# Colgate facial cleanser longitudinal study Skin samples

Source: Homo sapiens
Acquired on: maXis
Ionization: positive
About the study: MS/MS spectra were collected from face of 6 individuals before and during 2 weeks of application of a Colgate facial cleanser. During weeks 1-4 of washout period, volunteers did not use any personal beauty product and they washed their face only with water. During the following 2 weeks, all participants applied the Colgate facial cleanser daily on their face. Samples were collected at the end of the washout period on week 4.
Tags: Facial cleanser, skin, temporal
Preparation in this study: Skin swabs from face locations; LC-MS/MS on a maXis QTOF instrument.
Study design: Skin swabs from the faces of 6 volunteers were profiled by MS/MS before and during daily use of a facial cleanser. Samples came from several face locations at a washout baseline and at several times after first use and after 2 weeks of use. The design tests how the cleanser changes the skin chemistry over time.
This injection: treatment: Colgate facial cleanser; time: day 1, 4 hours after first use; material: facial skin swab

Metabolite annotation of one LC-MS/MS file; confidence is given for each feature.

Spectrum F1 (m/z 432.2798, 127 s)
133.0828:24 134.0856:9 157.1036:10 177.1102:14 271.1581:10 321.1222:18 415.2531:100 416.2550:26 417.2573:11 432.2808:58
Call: Composition C18H42NO10+; not identified further. Another ion of the same compound would help confirm this.
Peak formulas, by exact mass: 432.2808: C18H42NO10+ precursor; 415.2531: C18H39O10+ loss of NH3; 177.1102: C8H17O4+

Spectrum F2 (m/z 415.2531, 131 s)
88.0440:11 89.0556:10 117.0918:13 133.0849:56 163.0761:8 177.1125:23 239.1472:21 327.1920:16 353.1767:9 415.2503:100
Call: Composition C18H39O10+; not identified further. May be an in-source fragment.
Peak formulas, by exact mass: 415.2503: C18H39O10+ precursor; 239.1472: C10H23O6+; 177.1125: C8H17O4+; 163.0761: C10H11O2+; 133.0849: C6H13O3+; 117.0918: C6H13O2+

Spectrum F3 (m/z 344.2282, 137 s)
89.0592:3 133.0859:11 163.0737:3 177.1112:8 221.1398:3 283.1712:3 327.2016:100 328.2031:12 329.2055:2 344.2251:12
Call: heptaethylene glycol, OCCOCCOCCOCCOCCOCCOCCO; C14H30O8, [M+NH4]+. No standard was run.
Possible structures for C14H30O8 [M+NH4]+ (probability): heptaethylene glycol, OCCOCCOCCOCCOCCOCCOCCO: 0.97; none of these: 0.03
Peak formulas, by exact mass: 344.2251: C14H34NO8+ precursor; 327.2016: C14H31O8+ loss of NH3; 177.1112: C8H17O4+; 133.0859: C6H13O3+

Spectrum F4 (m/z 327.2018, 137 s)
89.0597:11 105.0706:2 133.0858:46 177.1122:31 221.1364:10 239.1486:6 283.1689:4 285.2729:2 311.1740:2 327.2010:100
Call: heptaethylene glycol, OCCOCCOCCOCCOCCOCCOCCO; C14H30O8, [M+H]+. No standard was run. Likely class: Organooxygen compounds.
Possible structures for C14H30O8 [M+H]+ (probability): heptaethylene glycol, OCCOCCOCCOCCOCCOCCOCCO: 0.91; none of these: 0.09
Peak formulas, by exact mass: 327.2010: C14H31O8+ precursor; 239.1486: C10H23O6+ loss of C4H8O2; 221.1364: C10H21O5+; 177.1122: C8H17O4+; 133.0858: C6H13O3+; 105.0706: C8H9+; 89.0597: C4H9O2+

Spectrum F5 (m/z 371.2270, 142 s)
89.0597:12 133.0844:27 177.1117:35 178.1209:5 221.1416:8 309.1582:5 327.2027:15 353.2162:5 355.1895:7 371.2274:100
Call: Composition C16H35O9+; not identified further.
Peak formulas, by exact mass: 371.2274: C16H35O9+ precursor; 353.2162: C16H33O8+ loss of H2O; 327.2027: C14H31O8+ loss of C2H4O; 177.1117: C8H17O4+; 133.0844: C6H13O3+; 89.0597: C4H9O2+

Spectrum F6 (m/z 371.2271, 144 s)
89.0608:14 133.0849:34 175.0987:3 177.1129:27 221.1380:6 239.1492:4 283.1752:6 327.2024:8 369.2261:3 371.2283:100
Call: Composition C16H35O9+; not identified further. Likely class: Organooxygen compounds.
Peak formulas, by exact mass: 371.2283: C16H35O9+ precursor; 327.2024: C14H31O8+ loss of C2H4O; 283.1752: C12H27O7+ loss of C4H8O2; 239.1492: C10H23O6+; 221.1380: C10H21O5+; 177.1129: C8H17O4+; 133.0849: C6H13O3+; 89.0608: C4H9O2+

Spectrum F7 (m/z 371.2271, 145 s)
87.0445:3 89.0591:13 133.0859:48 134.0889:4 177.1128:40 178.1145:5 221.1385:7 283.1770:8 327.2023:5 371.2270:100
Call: Composition C16H35O9+; not identified further.
Peak formulas, by exact mass: 371.2270: C16H35O9+ precursor; 327.2023: C14H31O8+ loss of C2H4O; 221.1385: C10H21O5+; 177.1128: C8H17O4+; 133.0859: C6H13O3+; 89.0591: C4H9O2+; 87.0445: C4H7O2+

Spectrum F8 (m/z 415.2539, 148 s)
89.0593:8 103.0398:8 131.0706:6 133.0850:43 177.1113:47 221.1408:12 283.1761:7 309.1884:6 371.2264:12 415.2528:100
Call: Level 3: C18H38O10 | [M+H]+ | Nonaethylene glycol or isomer | OCCOCCOCCOCCOCCOCCOCCOCCOCCO.
Peak formulas, by exact mass: 415.2528: C18H39O10+ precursor; 371.2264: C16H35O9+ loss of C2H4O; 309.1884: C14H29O7+; 283.1761: C12H27O7+; 177.1113: C8H17O4+; 133.0850: C6H13O3+; 131.0706: C6H11O3+; 89.0593: C4H9O2+
